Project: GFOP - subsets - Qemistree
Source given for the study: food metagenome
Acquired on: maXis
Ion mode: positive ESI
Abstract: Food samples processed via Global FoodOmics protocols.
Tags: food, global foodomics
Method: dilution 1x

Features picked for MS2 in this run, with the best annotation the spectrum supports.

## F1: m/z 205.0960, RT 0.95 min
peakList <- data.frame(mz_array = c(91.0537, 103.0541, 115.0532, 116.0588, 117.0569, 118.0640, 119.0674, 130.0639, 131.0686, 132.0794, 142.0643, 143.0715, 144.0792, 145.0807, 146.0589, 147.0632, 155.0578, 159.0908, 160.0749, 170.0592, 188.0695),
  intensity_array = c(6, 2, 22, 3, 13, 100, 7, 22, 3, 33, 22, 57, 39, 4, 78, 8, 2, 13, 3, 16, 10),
  annotation = c("C7H7+", NA, "C9H7+ loss of C2H6N2O2", NA, NA, "C8H8N+ loss of C3H5NO2", NA, "C9H8N+ indolylmethyl (quinolinium)", NA, "C9H10N+ loss of C2H3NO2", "C10H8N+ loss of CH5NO2", NA, "C10H10N+ loss of CH3NO2", NA, "C9H8NO+ loss of C2H5NO", NA, NA, "C10H11N2+ tryptophan immonium", NA, "C11H8NO+ loss of H2O + NH3", "C11H10NO2+ loss of NH3"))
-> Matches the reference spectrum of Tryptophan. Formula C11H12N2O2, ion [M+H]+, structure NC(Cc1c[nH]c2ccccc12)C(=O)O.

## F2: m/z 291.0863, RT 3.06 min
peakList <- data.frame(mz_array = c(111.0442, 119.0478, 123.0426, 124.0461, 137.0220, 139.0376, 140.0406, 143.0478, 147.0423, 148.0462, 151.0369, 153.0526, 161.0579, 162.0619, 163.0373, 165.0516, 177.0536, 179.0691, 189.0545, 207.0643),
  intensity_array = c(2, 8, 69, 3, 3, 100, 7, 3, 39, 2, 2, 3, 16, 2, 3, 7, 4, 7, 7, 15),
  annotation = c("C6H7O2+", "C8H7O+", "C7H7O2+", NA, "C7H5O3+", "C7H7O3+", NA, "C10H7O+", "C9H7O2+", NA, "C8H7O3+", "C8H9O3+", "C10H9O2+", NA, "C9H7O3+", NA, "C10H9O3+", "C10H11O3+", "C11H9O3+", "C11H11O4+ loss of C4H4O2"))
-> Neutral formula C15H14O6 ([M+H]+); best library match epicatechin, SMILES Oc1cc(O)c2c(c1)OC(c1ccc(O)c(O)c1)C(O)C2. Alternative with the same formula: 3`,4,4`,5,7-Pentahydroxyflavan (Oc1cc(O)c2c(c1)OC(c1ccc(O)c(O)c1)CC2O).

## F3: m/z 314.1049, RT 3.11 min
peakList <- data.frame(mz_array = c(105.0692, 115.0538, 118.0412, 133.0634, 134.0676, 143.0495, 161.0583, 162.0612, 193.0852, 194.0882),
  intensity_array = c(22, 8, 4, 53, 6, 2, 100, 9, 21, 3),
  annotation = c("C8H9+", "C9H7+", NA, "C9H9O+", NA, NA, "C10H9O2+", NA, "C11H13O3+", NA))
-> The ion is C14H20NO5S+.

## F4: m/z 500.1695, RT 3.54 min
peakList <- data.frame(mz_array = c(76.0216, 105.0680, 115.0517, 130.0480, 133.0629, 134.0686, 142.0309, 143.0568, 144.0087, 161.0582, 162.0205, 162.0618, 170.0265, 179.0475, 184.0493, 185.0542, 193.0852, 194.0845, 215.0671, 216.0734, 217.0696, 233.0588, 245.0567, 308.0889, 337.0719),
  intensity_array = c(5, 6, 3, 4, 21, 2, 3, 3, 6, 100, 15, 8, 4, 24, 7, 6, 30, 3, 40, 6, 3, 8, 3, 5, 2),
  annotation = c("C2H6NS+", "C8H9+", NA, "C5H8NO3+", "C9H9O+", NA, NA, NA, NA, "C10H9O2+", "C5H8NO3S+", NA, NA, NA, "C10H6N3O+", "C7H9N2O4+", "C11H13O3+", NA, NA, NA, NA, NA, NA, NA, NA))
-> Ion C21H30N3O9S+, likely [M+H]+ of C21H29N3O9S; structure open.
Possible structures for C21H29N3O9S [M+H]+ (probability): 0.43 S-sinapylglutathione, COc1cc(C=CCSCC(NC(=O)CCC(N)C(=O)O)C(=O)NCC(=O)O)cc(OC)c1O; 0.06 sinapyl-glutathione, COc1cc(C=CCNC(CCC(=O)NC(CS)C(=O)NCC(=O)O)C(=O)O)cc(OC)c1O; 0.51 something else

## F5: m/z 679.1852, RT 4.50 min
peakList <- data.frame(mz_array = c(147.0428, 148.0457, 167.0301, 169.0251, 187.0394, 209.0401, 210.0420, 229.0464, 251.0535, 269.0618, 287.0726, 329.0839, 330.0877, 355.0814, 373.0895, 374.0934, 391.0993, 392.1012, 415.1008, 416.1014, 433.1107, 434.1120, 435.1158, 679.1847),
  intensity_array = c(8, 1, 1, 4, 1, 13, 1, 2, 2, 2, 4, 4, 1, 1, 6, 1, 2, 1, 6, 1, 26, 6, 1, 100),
  annotation = c("C9H7O2+", NA, "C6H8NaO4+", "C9H6NaO2+", NA, "C8H10NaO5+", NA, NA, NA, NA, NA, NA, NA, NA, NA, NA, NA, NA, NA, NA, NA, NA, NA, "C29H36NaO17+ precursor"))
-> Ion C29H36NaO17+, likely [M+Na]+ of C29H36O17; structure open. Likely class: Carboxylic acids and derivatives.
Possible structures for C29H36O17 [M+Na]+ (probability): 0.05 CC(=O)OCC1OC(OC2(COC(C)=O)OC(CO)C(OC(C)=O)C2OC(=O)C=Cc2ccc(O)cc2)C(O)C(OC(C)=O)C1O (in silico); 0.05 CC(=O)OCC1OC(OC2(COC(C)=O)OC(CO)C(O)C2OC(=O)C=Cc2ccc(O)cc2)C(O)C(OC(C)=O)C1OC(C)=O; 0.05 CC(=O)OCC1OC(OC2(COC(C)=O)OC(COC(=O)C=Cc3ccc(O)cc3)C(O)C2O)C(O)C(OC(C)=O)C1OC(C)=O; 0.85 something else

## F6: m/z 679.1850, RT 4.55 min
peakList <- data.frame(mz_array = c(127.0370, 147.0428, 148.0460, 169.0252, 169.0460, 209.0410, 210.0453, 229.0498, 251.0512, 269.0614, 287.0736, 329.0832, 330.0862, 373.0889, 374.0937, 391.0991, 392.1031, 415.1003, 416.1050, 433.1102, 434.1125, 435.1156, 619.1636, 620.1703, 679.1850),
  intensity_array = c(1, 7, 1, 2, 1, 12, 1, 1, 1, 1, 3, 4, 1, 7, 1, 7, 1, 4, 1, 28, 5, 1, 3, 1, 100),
  annotation = c(NA, "C9H7O2+", NA, "C9H6NaO2+", NA, NA, NA, NA, NA, NA, NA, NA, NA, NA, NA, NA, NA, NA, NA, NA, NA, NA, NA, NA, "C29H36NaO17+ precursor"))
-> Ion C29H36NaO17+, likely [M+Na]+ of C29H36O17; structure open. Likely class: Carboxylic acids and derivatives.
Possible structures for C29H36O17 [M+Na]+ (probability): 0.05 CC(=O)OCC1OC(OC2(COC(C)=O)OC(CO)C(OC(C)=O)C2OC(=O)C=Cc2ccc(O)cc2)C(O)C(OC(C)=O)C1O (in silico); 0.05 CC(=O)OCC1OC(OC2(COC(C)=O)OC(CO)C(O)C2OC(=O)C=Cc2ccc(O)cc2)C(O)C(OC(C)=O)C1OC(C)=O; 0.05 CC(=O)OCC1OC(OC2(COC(C)=O)OC(COC(=O)C=Cc3ccc(O)cc3)C(O)C2O)C(O)C(OC(C)=O)C1OC(C)=O; 0.85 something else

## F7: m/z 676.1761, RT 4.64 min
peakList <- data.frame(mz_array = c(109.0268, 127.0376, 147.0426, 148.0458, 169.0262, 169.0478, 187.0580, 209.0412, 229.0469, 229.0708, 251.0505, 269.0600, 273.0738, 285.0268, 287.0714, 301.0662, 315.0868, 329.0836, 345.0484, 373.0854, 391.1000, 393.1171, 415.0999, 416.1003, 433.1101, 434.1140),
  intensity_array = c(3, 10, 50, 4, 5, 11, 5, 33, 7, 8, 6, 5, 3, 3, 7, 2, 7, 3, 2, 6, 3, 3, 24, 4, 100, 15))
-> Unassigned.

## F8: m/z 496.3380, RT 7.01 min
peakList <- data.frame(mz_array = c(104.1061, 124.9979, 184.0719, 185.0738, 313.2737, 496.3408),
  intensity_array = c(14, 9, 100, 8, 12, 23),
  annotation = c("C5H14NO+", "C2H6O4P+", "C5H15NO4P+", NA, NA, "C24H51NO7P+ precursor"))
-> Fragments are those of a lysophosphatidylcholine. Mass fits LPC 16:0, C24H50NO7P, as [M+H]+.

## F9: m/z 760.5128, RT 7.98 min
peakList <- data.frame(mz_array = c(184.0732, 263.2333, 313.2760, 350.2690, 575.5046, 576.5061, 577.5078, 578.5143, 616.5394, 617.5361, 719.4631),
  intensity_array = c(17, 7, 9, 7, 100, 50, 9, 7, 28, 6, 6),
  annotation = c(NA, "C18H31O+", NA, "C21H36NO3+", "C37H67O4+", NA, NA, NA, NA, "C36H73O7+", NA))
-> phosphatidylserine; PS 34:2; C40H74NO10P; [M+H]+.

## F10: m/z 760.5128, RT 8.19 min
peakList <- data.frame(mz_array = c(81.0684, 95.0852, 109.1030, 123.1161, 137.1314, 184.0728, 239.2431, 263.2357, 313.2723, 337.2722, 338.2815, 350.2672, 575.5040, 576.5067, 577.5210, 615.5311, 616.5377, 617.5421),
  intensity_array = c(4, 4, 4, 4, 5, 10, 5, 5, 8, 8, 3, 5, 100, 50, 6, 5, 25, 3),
  annotation = c("C6H9+", NA, NA, NA, "C10H17+", NA, NA, "C18H31O+", "C19H37O3+", "C21H37O3+", NA, "C21H36NO3+", "C37H67O4+", NA, "C37H69O4+", NA, NA, NA))
-> Lipid: PS 34:2 (C40H74NO10P, [M+H]+).

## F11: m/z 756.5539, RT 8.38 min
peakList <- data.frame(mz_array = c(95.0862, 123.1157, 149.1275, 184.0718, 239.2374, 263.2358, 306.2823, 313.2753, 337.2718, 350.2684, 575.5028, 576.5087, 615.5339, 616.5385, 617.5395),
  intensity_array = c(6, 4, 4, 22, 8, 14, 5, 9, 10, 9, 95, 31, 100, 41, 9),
  annotation = c("C7H11+", "C9H15+", NA, "C5H15NO4P+", "C16H31O+", "C18H31O+", NA, NA, "C21H37O3+", "C21H36NO3+", "C37H67O4+", NA, "C40H71O4+", NA, NA))
-> The ion is C42H79NO8P+. Likely class: Glycerophospholipids.

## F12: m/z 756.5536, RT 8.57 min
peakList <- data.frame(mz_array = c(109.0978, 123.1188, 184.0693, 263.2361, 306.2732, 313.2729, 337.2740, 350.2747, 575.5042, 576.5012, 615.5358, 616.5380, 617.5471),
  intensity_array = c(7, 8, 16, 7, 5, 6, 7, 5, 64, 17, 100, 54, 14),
  annotation = c(NA, NA, NA, "C18H31O+", NA, "C19H37O3+", NA, NA, "C37H67O4+", NA, "C40H71O4+", "C36H75NO4P+", "C40H73O4+"))
-> The ion is C42H79NO8P+. Likely class: Glycerophospholipids.

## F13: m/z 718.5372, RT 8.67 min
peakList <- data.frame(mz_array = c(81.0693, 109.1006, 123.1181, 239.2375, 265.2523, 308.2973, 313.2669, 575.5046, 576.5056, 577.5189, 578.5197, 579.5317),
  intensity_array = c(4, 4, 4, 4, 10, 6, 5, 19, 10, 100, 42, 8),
  annotation = c("C6H9+", NA, NA, "C16H31O+", "C18H33O+", NA, NA, "C37H67O4+", "C33H71NO4P+", "C37H69O4+", NA, "C37H71O4+"))
-> Fragments are those of a phosphatidylethanolamine. Mass fits PE 34:1, C39H76NO8P, as [M+H]+.

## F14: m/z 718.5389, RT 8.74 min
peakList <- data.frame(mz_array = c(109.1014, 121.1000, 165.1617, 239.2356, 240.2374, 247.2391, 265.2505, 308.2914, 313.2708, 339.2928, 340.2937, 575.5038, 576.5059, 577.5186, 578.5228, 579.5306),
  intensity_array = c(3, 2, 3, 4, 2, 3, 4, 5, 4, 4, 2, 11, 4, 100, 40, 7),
  annotation = c(NA, NA, NA, "C16H31O+", NA, NA, "C18H33O+", "C20H38NO+", NA, NA, NA, "C37H67O4+", NA, "C37H69O4+", NA, "C37H71O4+"))
-> phosphatidylethanolamine; PE 34:1; C39H76NO8P; [M+H]+.

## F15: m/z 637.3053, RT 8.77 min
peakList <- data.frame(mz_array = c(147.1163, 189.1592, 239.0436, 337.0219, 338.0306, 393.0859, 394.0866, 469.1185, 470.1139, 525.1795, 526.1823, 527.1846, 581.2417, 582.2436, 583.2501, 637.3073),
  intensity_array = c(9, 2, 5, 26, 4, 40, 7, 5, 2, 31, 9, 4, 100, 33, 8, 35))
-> No confident match or formula.

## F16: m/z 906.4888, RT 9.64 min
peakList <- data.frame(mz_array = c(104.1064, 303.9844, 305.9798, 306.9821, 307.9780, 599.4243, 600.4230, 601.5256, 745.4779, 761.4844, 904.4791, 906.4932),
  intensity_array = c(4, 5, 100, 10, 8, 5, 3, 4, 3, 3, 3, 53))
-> Unknown.

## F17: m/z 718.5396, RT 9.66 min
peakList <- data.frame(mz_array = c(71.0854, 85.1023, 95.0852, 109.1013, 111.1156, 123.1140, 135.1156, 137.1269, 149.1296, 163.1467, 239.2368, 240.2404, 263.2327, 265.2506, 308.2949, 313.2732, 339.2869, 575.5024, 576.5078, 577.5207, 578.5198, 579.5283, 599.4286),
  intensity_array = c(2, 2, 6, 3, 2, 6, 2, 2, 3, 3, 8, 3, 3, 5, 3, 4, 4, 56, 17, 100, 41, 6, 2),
  annotation = c(NA, NA, "C7H11+", NA, NA, NA, NA, NA, NA, NA, "C16H31O+", NA, NA, "C18H33O+", NA, NA, NA, "C37H67O4+", NA, "C37H69O4+", "C33H73NO4P+", NA, NA))
-> Ion C39H77NO8P+, likely [M+H]+ of C39H76NO8P; structure open. Likely class: Glycerophospholipids.

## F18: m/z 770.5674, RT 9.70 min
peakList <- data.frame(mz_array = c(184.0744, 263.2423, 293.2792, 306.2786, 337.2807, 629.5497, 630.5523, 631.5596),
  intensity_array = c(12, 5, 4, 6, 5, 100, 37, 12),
  annotation = c("C12H10NO+", NA, "C20H37O+", "C20H36NO+", "C18H42O3P+", "C41H73O4+", NA, NA))
-> Formula only (level 4): ion C43H81NO8P+; adduct uncertain.
